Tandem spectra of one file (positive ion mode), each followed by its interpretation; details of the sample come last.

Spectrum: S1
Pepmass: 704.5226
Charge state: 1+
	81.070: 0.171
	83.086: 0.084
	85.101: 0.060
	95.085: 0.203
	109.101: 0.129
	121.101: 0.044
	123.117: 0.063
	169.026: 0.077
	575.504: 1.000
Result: The ion is C38H75NO8P+. Likely class: Glycerophospholipids. RT 6.5 min.

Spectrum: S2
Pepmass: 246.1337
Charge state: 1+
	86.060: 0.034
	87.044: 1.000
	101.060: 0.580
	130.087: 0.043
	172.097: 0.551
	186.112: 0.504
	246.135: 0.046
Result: Likely formula C11H19NO5 ([M+H]+, ion C11H20NO5+). Likely class: Carboxylic acids and derivatives. RT 6.5 min.
Ranked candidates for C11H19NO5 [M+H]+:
  CCC(=O)OCCN(CCOC(C)=O)C(C)=O (in silico), p=0.14
  CCC(=O)N(CCOC(C)=O)CCOC(C)=O (in silico), p=0.05
  none of these, p=0.81

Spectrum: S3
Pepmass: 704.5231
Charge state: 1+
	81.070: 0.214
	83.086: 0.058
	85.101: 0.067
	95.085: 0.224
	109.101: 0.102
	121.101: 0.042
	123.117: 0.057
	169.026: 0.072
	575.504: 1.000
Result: The ion is C38H75NO8P+. Likely class: Glycerophospholipids. RT 6.4 min.

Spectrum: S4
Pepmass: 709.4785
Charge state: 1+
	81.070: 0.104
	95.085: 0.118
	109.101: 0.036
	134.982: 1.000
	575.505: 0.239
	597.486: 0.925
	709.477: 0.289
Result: Likely formula C38H71O8P ([M+Na]+, ion C38H71NaO8P+). Likely class: Glycerophospholipids. RT 6.3 min.
Ranked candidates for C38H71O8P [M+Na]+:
  CCCCCC=CCC=CCCCCCCCC(=O)OC(COC(=O)CCCCCCCCCCCCCCC)COP(=O)(O)OC, p=0.30
  CCCCCC=CCC=CCCCCCCCC(=O)OCC(COP(=O)(O)OC)OC(=O)CCCCCCCCCCCCCCC (in silico), p=0.05
  CCCCCCC=CCC=CCCCCCCCC(=O)OC(COC(=O)CCCCCCCCCCCCCC)COP(=O)(O)OC, p=0.04
  CCCCCC=CCC=CCCCCCCCCCC(=O)OC(COC(=O)CCCCCCCCCCCCC)COP(=O)(O)OC, p=0.03
  none of these, p=0.58

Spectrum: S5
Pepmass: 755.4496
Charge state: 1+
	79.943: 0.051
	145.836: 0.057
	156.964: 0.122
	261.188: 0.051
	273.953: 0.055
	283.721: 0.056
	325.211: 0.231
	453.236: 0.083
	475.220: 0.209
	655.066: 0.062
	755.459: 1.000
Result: No annotation. RT 6.3 min.

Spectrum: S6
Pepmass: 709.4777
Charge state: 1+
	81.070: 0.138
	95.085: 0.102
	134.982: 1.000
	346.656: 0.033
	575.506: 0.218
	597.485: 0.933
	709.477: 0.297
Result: Likely formula C38H71O8P ([M+Na]+, ion C38H71NaO8P+). Likely class: Glycerophospholipids. RT 6.4 min.
Ranked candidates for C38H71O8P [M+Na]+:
  CCCCCC=CCC=CCCCCCCCC(=O)OC(COC(=O)CCCCCCCCCCCCCCC)COP(=O)(O)OC, p=0.30
  CCCCCC=CCC=CCCCCCCCC(=O)OCC(COP(=O)(O)OC)OC(=O)CCCCCCCCCCCCCCC (in silico), p=0.05
  CCCCCCC=CCC=CCCCCCCCC(=O)OC(COC(=O)CCCCCCCCCCCCCC)COP(=O)(O)OC, p=0.04
  CCCCCC=CCC=CCCCCCCCCCC(=O)OC(COC(=O)CCCCCCCCCCCCC)COP(=O)(O)OC, p=0.03
  none of these, p=0.58

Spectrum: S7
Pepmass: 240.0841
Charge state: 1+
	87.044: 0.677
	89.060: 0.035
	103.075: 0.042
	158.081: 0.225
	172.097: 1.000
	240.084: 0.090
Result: Likely formula C9H15NO5 ([M+Na]+, ion C9H15NNaO5+). Likely class: Carboxylic acids and derivatives. Another ion of the same compound would help confirm this. RT 6.4 min.

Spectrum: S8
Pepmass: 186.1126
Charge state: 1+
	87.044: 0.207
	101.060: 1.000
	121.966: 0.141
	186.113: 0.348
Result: The ion is C9H16NO3+. RT 6.5 min.

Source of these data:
Species: Zea mays
Acquired on: Q-Exactive
Preparation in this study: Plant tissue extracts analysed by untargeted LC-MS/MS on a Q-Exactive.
Material: root
Time: time point T4
Treatment: uninoculated control
Project: Corn Time Laps II
Tags: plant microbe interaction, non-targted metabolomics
